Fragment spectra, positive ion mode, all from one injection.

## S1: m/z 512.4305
[95.087,28]; [96.087,7]; [97.100,7]; [109.101,82] <C8H13+>; [110.108,17]
[111.116,25]; [113.092,9]; [123.118,63] <C9H15+>; [124.121,10]; [127.038,10] <C6H7O3+>
[129.056,6] <C6H9O3+>; [132.099,6]; [133.067,10]; [137.132,49] <C10H17+>; [145.104,7]
[151.149,45] <C11H19+>; [153.055,7] <C8H9O3+>; [165.161,22]; [177.166,8]; [179.175,24]
[180.175,6] <C12H22N+>; [183.121,6]; [193.197,18]; [197.042,8]; [197.187,12]
[221.218,9]; [225.225,7]; [235.241,18] <C17H31+>; [249.260,12]; [263.277,7]
[305.317,45]; [306.322,8]; [323.330,100] <C22H43O+>; [324.335,15]; [509.352,14]
[510.345,7]
Annotation: Ion formula C30H58NO5+; adduct and structure open. Confidence 0.91. Observed at 493 s.

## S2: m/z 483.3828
[95.085,11] <C7H11+>; [107.086,7] <C8H11+>; [109.102,12] <C8H13+>; [111.119,4]; [119.086,4] <C9H11+>
[121.102,8] <C9H13+>; [123.083,4]; [123.116,5] <C9H15+>; [133.103,11]; [135.080,4] <C9H11O+>
[135.117,11] <C10H15+>; [137.133,8] <C10H17+>; [145.103,4]; [149.099,12]; [149.132,6] <C11H17+>
[163.148,9] <C12H19+>; [173.134,4]; [175.149,7]; [177.166,13]; [180.102,6]
[187.148,7] <C14H19+>; [189.164,21] <C14H21+>; [190.167,4]; [191.181,13]; [203.181,7]
[215.181,11] <C16H23+>; [217.162,5]; [231.210,4] <C17H27+>; [233.190,16] <C16H25O+>; [273.223,5] <C19H29O+>
[277.187,5]; [287.238,26] <C20H31O+>; [288.237,5]; [423.363,6] <C30H47O+>; [444.378,5]
[483.383,100] <C32H51O3+ (precursor)>
Annotation: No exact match. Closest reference: 4,5,9,9,13,20,20-heptamethyl-24-oxahexacyclo[17.3.2.0<1,18>.0<4,17>.0<5,14>.0< 8,13>]tetracos-10-yl acetate, CC(=O)OC1CCC2(C)C(CCC3(C)C2CCC2C4C5OCC4(CCC5(C)C)CCC23C)C1(C)C ([M+H-H2O]+ 467.3884), shifted by +15.9949 (+O). Ion formula C32H51O3+. The link is tentative. Observed at 529 s.

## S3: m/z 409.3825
[95.086,100] <C7H11+>; [107.085,44] <C8H11+>; [109.102,72] <C8H13+>; [119.087,32]; [121.101,48] <C9H13+>
[123.117,50] <C9H15+>; [131.083,15]; [133.103,51]; [135.116,64] <C10H15+>; [137.133,23] <C10H17+>
[145.102,34] <C11H13+>; [147.117,70] <C11H15+>; [149.134,52]; [159.116,48] <C12H15+>; [161.132,54] <C12H17+>
[163.148,37] <C12H19+>; [164.151,17]; [173.133,58] <C13H17+>; [175.150,68]; [177.163,43]
[187.147,68]; [189.163,91] <C14H21+>; [190.169,23]; [191.180,21] <C14H23+>; [201.163,52]
[202.170,16]; [203.178,49]; [213.162,17]; [215.178,41]; [217.195,27] <C16H25+>
[229.196,42] <C17H25+>; [231.210,20] <C17H27+>; [259.242,19] <C19H31+>; [285.262,15]; [367.339,16]
[409.382,57] <C30H49+ (precursor)>
Annotation: Ion formula C30H49+; adduct and structure open. Confidence 1.00. Observed at 552 s.

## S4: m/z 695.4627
[95.087,8] <C7H11+>; [98.984,10] <H4O4P+>; [107.085,14] <C8H11+>; [109.102,7] <C8H13+>; [119.085,9] <C9H11+>
[121.102,18]; [133.103,15]; [135.115,11]; [137.133,6] <C10H17+>; [145.104,9]
[147.116,10]; [149.133,19] <C11H17+>; [155.011,16] <C3H8O5P+>; [159.115,6]; [161.133,12] <C12H17+>
[173.023,10]; [173.133,12] <C13H17+>; [175.147,11]; [187.149,9] <C14H19+>; [243.210,12] <C18H27+>
[245.225,5]; [259.205,7] <C18H27O+>; [261.221,45] <C18H29O+>; [262.221,6]; [263.238,12] <C18H31O+>
[264.238,7]; [317.250,15] <C21H33O2+>; [335.256,19]; [337.274,24] <C21H37O3+>; [338.273,7]
[523.460,7]; [592.494,5]; [595.474,6] <C39H63O4+>; [597.487,100] <C39H65O4+>; [598.490,37]
[599.492,12]
Annotation: Likely formula C39H67O8P ([M+H]+, ion C39H68O8P+). Class: Glycerophospholipids. Confidence 0.94. Observed at 564 s.

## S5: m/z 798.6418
[127.112,2]; [133.104,2]; [161.138,3]; [179.181,2]; [187.143,3]
[193.201,3]; [199.144,3]; [201.164,3]; [203.104,3]; [203.181,3]
[233.228,5]; [245.225,10]; [250.252,11]; [262.253,100] <C18H32N+>; [263.255,15]
[280.260,10]; [281.272,5]; [283.262,5] <C18H35O2+>; [284.262,2]; [339.281,4]
[356.351,5] <C22H46NO2+>; [588.563,2]; [589.562,2]; [600.513,2]; [600.565,13] <C44H72+•>
[601.578,4]; [602.575,5] <C36H76NO5+>; [618.582,8] <C40H76NO3+>; [619.565,3]; [619.592,3]
[620.593,4]
Annotation: Likely formula C46H87NO9 ([M+H]+, ion C46H88NO9+). Class: Sphingolipids. Confidence 0.91. Observed at 609 s.

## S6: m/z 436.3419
[97.106,6]; [107.084,5]; [111.078,5]; [119.085,5] <C9H11+>; [127.041,5]
[131.084,7]; [133.099,8]; [139.041,5]; [149.024,100] <C8H5O3+>; [151.143,5]
[152.073,5]; [153.050,7]; [156.079,5]; [157.102,7]; [161.130,6]
[167.033,6] <C8H7O4+>; [167.089,6]; [167.105,5]; [171.081,5] <C12H11O+>; [175.144,13]
[179.144,6]; [184.167,6]; [185.140,7]; [187.151,5]; [190.054,7]
[191.139,9]; [192.108,5]; [193.152,5]; [197.101,6]; [197.131,6]
[205.194,6] <C15H25+>; [265.186,5]; [328.128,6]; [347.289,5]; [417.365,5]
[421.349,5]
Annotation: Ion formula C26H46NO4+; adduct and structure open. Class: Benzene and substituted derivatives. Confidence 0.92. Observed at 506 s.
Possible structures for C26H42O4 [M+NH4]+ (probability): 10% Dinonyl phthalate, CCCCCCCCCOC(=O)c1ccccc1C(=O)OCCCCCCCCC | 4% Octyl decyl phthalate, CCCCCCCCCCOC(=O)c1ccccc1C(=O)OCCCCCCCC | 3% bis(2-ethylheptyl) benzene-1,2-dicarboxylate, CCCCCC(CC)COC(=O)c1ccccc1C(=O)OCC(CC)CCCCC | 83% none of these

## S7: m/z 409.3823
[95.086,58] <C7H11+>; [107.086,24] <C8H11+>; [109.101,45] <C8H13+>; [110.105,10]; [119.084,16]
[121.101,31] <C9H13+>; [123.117,38] <C9H15+>; [133.101,29] <C10H13+>; [135.117,45] <C10H15+>; [136.120,6]
[137.132,100] <C10H17+>; [147.118,19]; [149.133,48] <C11H17+>; [151.149,10] <C11H19+>; [161.133,19] <C12H17+>
[163.148,25] <C12H19+>; [175.147,18]; [177.164,26] <C13H21+>; [189.164,33] <C14H21+>; [190.167,9]
[191.178,26]; [203.179,46] <C15H23+>; [204.183,7]; [205.195,41] <C15H25+>; [215.176,10]
[217.195,25] <C16H25+>; [219.208,7]; [229.195,42] <C17H25+>; [231.211,51] <C17H27+>; [243.212,7] <C18H27+>
[245.229,8]; [257.227,14] <C19H29+>; [259.239,9]; [271.242,16] <C20H31+>; [285.256,7]
[409.382,25] <C30H49+ (precursor)>
Annotation: Ion formula C30H49+; adduct and structure open. Confidence 1.00. Observed at 583 s.

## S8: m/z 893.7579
[163.112,4]; [165.091,21] <C10H13O2+>; [166.095,2]; [205.122,3]; [219.139,2]
[429.372,100] <C29H49O2+>; [430.376,30]; [431.379,4]
Annotation: Ion formula C58H101O6+; adduct and structure open. Confidence 0.97. Observed at 545 s.

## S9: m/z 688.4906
[95.056,3]; [95.089,4]; [98.985,5] <H4O4P+>; [107.089,7]; [109.099,5]
[117.073,3]; [119.090,4]; [121.101,6] <C9H13+>; [135.117,13] <C10H15+>; [136.120,6]
[149.135,10]; [155.011,9] <C3H8O5P+>; [158.111,6]; [159.118,4]; [169.085,4]
[173.017,3]; [173.130,5]; [175.153,6]; [193.160,6] <C13H21O+>; [201.161,8]
[233.219,5]; [239.238,7] <C16H31O+>; [243.208,4]; [261.221,17] <C18H29O+>; [262.219,5]
[267.216,5]; [313.271,10]; [335.263,12]; [336.262,6]; [573.489,100]
[574.489,33]; [575.502,6]; [593.457,6] <C32H66O7P+>; [595.467,11]; [685.533,3]
[686.477,4]
Annotation: Ion formula C37H71NO8P+; adduct and structure open. Class: Glycerophospholipids. Confidence 0.97. Observed at 611 s.

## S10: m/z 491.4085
[105.071,12] <C8H9+>; [107.087,19]; [109.103,12]; [111.116,19] <C8H15+>; [131.084,24]
[135.080,15] <C9H11O+>; [145.102,11] <C11H13+>; [147.115,14]; [149.097,18] <C10H13O+>; [151.076,23] <C9H11O2+>
[159.117,18] <C12H15+>; [161.099,15]; [163.077,20]; [165.092,24] <C10H13O2+>; [171.115,13]
[173.132,29] <C13H17+>; [175.075,30] <C11H11O2+>; [175.113,16] <C12H15O+>; [177.091,100] <C11H13O2+>; [178.092,19]
[181.086,14] <C10H13O3+>; [185.131,18]; [187.148,16] <C14H19+>; [189.093,20]; [189.125,23]
[191.105,21]; [193.086,14] <C11H13O3+>; [195.101,25] <C11H15O3+>; [203.106,16]; [203.141,12]
[205.122,12] <C13H17O2+>; [217.123,22] <C14H17O2+>; [231.138,27] <C15H19O2+>; [399.360,17]; [427.357,34] <C29H47O2+>
[459.381,19]
Annotation: Ion formula C31H55O4+; adduct and structure open. Confidence 0.93. Observed at 595 s.

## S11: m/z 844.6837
[110.101,6]; [123.120,5]; [125.131,6]; [143.141,5]; [147.120,10]
[152.113,4]; [161.131,5]; [179.189,5]; [197.106,5]; [213.046,5]
[245.224,8]; [262.252,56]; [263.237,15] <C18H31O+>; [264.269,5] <C18H34N+>; [268.261,5]
[280.264,49] <C18H34NO+>; [281.268,29]; [298.276,23] <C18H36NO2+>; [299.278,8]; [327.193,5]
[366.370,5]; [384.385,10] <C24H50NO2+>; [385.387,6]; [614.509,4]; [615.486,6] <C35H67O8+>
[616.509,7]; [628.607,17]; [646.614,26] <C42H80NO3+>; [647.611,9] <C46H79O+>; [664.624,100] <C42H82NO4+>
[665.627,40]; [666.632,9]; [682.637,25] <C42H84NO5+>; [683.641,19]; [779.353,4]
[841.218,6]
Annotation: Likely formula C48H93NO10 ([M+H]+, ion C48H94NO10+). Class: Sphingolipids. Confidence 0.92. Observed at 633 s.

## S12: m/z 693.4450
[95.086,15] <C7H11+>; [97.103,5]; [107.086,8] <C8H11+>; [109.104,5]; [119.084,3]
[120.966,30]; [121.100,9] <C9H13+>; [123.118,6] <C9H15+>; [131.087,6]; [133.102,5] <C10H13+>
[135.115,8]; [145.098,5]; [147.117,5] <C11H15+>; [149.136,4]; [159.115,4]
[161.134,4]; [173.135,3]; [175.149,6] <C13H19+>; [187.151,3]; [239.238,8] <C16H31O+>
[261.227,9]; [313.271,7]; [415.228,7]; [433.227,7]; [437.200,6]
[573.488,77] <C35H66NaO4+>; [574.490,30]; [575.491,10]; [576.497,4]; [595.469,100] <C37H64NaO4+>
[596.474,40]; [597.479,9]; [599.506,4]; [613.470,4]; [691.487,4]
[693.449,29] <C37H67NaO8P+ (precursor)>
Annotation: [M+Na]+ of PA 34:3, C37H67O8P. Confidence 0.94. Observed at 605 s.

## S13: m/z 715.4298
[95.084,6]; [105.070,3]; [107.084,6]; [108.090,3]; [120.966,25]
[121.101,7] <C9H13+>; [122.105,3]; [123.113,3]; [131.087,4]; [135.119,13]
[145.099,3]; [147.118,6]; [149.131,5]; [159.117,9] <C12H15+>; [161.994,3]
[174.137,3]; [176.991,4]; [179.144,3]; [189.163,4] <C14H21+>; [205.162,4]
[243.209,3]; [259.213,3]; [261.218,13] <C16H30NaO+>; [262.223,3]; [262.255,8]
[309.131,4]; [336.254,3]; [437.206,8] <C21H35NaO6P+>; [455.211,8]; [595.473,58] <C37H64NaO4+>
[596.474,32]; [597.477,14]; [617.453,100] <C39H62NaO4+>; [618.460,46] <C39H63NaO4+•>; [619.465,7]
[715.428,29] <C39H65NaO8P+ (precursor)>
Annotation: Likely formula C39H65O8P ([M+Na]+, ion C39H65NaO8P+). Class: Glycerophospholipids. Confidence 0.95. Observed at 537 s.

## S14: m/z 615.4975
[95.086,17] <C7H11+>; [105.070,14] <C8H9+>; [107.087,9]; [109.102,24] <C8H13+>; [119.086,11] <C9H11+>
[121.102,15] <C9H13+>; [123.117,13] <C9H15+>; [131.085,12] <C10H11+>; [133.102,26]; [135.116,14] <C10H15+>
[145.101,14] <C11H13+>; [147.116,18]; [149.132,17] <C11H17+>; [159.117,14] <C12H15+>; [161.132,27] <C12H17+>
[163.149,11] <C12H19+>; [173.132,22] <C13H17+>; [175.148,16] <C13H19+>; [177.165,9] <C13H21+>; [187.149,14] <C14H19+>
[201.165,12] <C15H21+>; [233.226,10] <C17H29+>; [243.213,11]; [259.205,19] <C18H27O+>; [261.222,43] <C18H29O+>
[263.237,12] <C18H31O+>; [333.243,9] <C21H33O3+>; [335.258,32] <C21H35O3+>; [337.273,34] <C21H37O3+>; [338.275,13]
[339.290,15] <C21H39O3+>; [523.450,12] <C36H59O2+>; [541.460,16] <C36H61O3+>; [597.487,29] <C39H65O4+>; [598.488,14]
[615.499,100] <C39H67O5+ (precursor)>
Annotation: Ion formula probably C39H67O5+. Observed at 542 s.

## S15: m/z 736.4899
[95.085,5] <C7H11+>; [97.066,3]; [109.103,9]; [121.101,13] <C9H13+>; [122.105,4]
[131.085,5] <C10H11+>; [133.103,9]; [135.118,17] <C10H15+>; [143.084,3]; [145.104,5]
[147.120,4]; [149.133,5] <C11H17+>; [163.148,5] <C12H19+>; [175.147,3]; [191.108,3]
[198.052,3]; [231.176,4]; [243.207,4]; [261.228,12]; [277.178,9]
[295.113,5] <C22H15O+>; [304.264,14] <C20H34NO+>; [310.308,4]; [313.278,4]; [317.249,3]
[329.254,4]; [335.257,6] <C21H35O3+>; [337.273,3]; [467.380,4]; [515.236,4]
[575.276,5]; [595.471,100]; [596.475,42]; [597.483,13]; [734.525,3]
[734.557,5]
Annotation: PE 36:6, C41H70NO8P, [M+H]+; phosphatidylethanolamine by its class-specific fragments. Observed at 508 s.

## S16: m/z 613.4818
[95.087,11]; [105.070,6] <C8H9+>; [107.086,10] <C8H11+>; [109.102,13] <C8H13+>; [121.101,12] <C9H13+>
[123.117,9] <C9H15+>; [131.087,7]; [133.101,14] <C10H13+>; [135.116,14]; [145.101,11] <C11H13+>
[147.117,19] <C11H15+>; [149.132,14] <C11H17+>; [159.117,16] <C12H15+>; [161.133,14] <C12H17+>; [163.147,8]
[173.132,17] <C13H17+>; [175.148,10] <C13H19+>; [185.132,11] <C14H17+>; [187.148,9] <C14H19+>; [199.148,8] <C15H19+>
[201.162,8]; [241.193,8]; [243.209,7]; [259.206,22] <C18H27O+>; [261.221,37] <C18H29O+>
[287.235,6]; [333.242,10] <C21H33O3+>; [335.258,43] <C21H35O3+>; [336.261,13]; [337.272,21]
[355.300,6] <C25H39O+>; [521.433,9]; [539.443,9]; [595.469,18]; [596.473,9]
[613.482,100] <C39H65O5+ (precursor)>
Annotation: Likely formula C39H64O5 ([M+H]+, ion C39H65O5+). Class: Glycerolipids. Confidence 0.94. Observed at 496 s.

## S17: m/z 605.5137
[95.087,7]; [107.086,11] <C8H11+>; [109.102,18] <C8H13+>; [119.084,4]; [121.102,16] <C9H13+>
[123.115,5]; [131.086,7] <C10H11+>; [133.102,5] <C10H13+>; [135.117,15] <C10H15+>; [137.125,4]
[145.102,11] <C11H13+>; [147.116,6] <C11H15+>; [149.131,9]; [159.118,12] <C12H15+>; [161.133,6] <C12H17+>
[163.148,13] <C12H19+>; [173.132,11]; [174.135,4]; [175.149,6]; [187.148,10] <C14H19+>
[217.193,4]; [233.222,8]; [243.212,23] <C18H27+>; [244.208,9]; [254.255,4]
[261.221,76] <C18H29O+>; [262.224,21]; [271.267,7]; [279.231,5] <C18H31O2+>; [317.248,10] <C21H33O2+>
[327.288,100] <C20H39O3+>; [328.293,31]; [335.258,78] <C21H35O3+>; [336.264,14]; [587.502,7] <C38H67O4+>
[588.504,5]
Annotation: Likely formula C38H68O5 ([M+H]+, ion C38H69O5+). Class: Glycerolipids. Confidence 0.98. Observed at 544 s.

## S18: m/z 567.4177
[109.099,25]; [119.085,31] <C9H11+>; [121.102,29] <C9H13+>; [123.117,14] <C9H15+>; [131.087,17] <C10H11+>
[133.102,35]; [135.082,23]; [135.120,15]; [143.086,16] <C11H11+>; [145.101,36] <C11H13+>
[147.116,24] <C11H15+>; [149.096,21] <C10H13O+>; [157.101,25] <C12H13+>; [159.117,24] <C12H15+>; [165.130,15]
[169.101,14] <C13H13+>; [171.118,23] <C13H15+>; [173.130,21]; [175.113,16] <C12H15O+>; [177.088,17]
[177.163,27] <C13H21+>; [183.117,17] <C14H15+>; [185.132,15]; [191.144,29] <C13H19O+>; [197.133,30] <C15H17+>
[199.144,16]; [205.159,100] <C14H21O+>; [206.162,22]; [209.134,18] <C16H17+>; [211.148,23] <C16H19+>
[223.149,21] <C17H19+>; [231.173,17]; [270.198,27] <C19H26O+•>; [296.211,19]; [310.310,26]
[567.417,20] <C40H55O2+ (precursor)>
Annotation: Likely formula C40H54O2 ([M+H]+, ion C40H55O2+). Class: Prenol lipids. Confidence 0.96. Observed at 578 s.

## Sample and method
Organism: Acer (maple)
Instrument: maXis
This injection: method: C18 reversed phase LC, maXis Q-TOF, ESI positive; extract: dichloromethane-methanol (2:1); material: maple leaves
Study: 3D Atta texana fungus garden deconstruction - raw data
Keywords: Atta texana, Fungus-growing Atta texana
Repository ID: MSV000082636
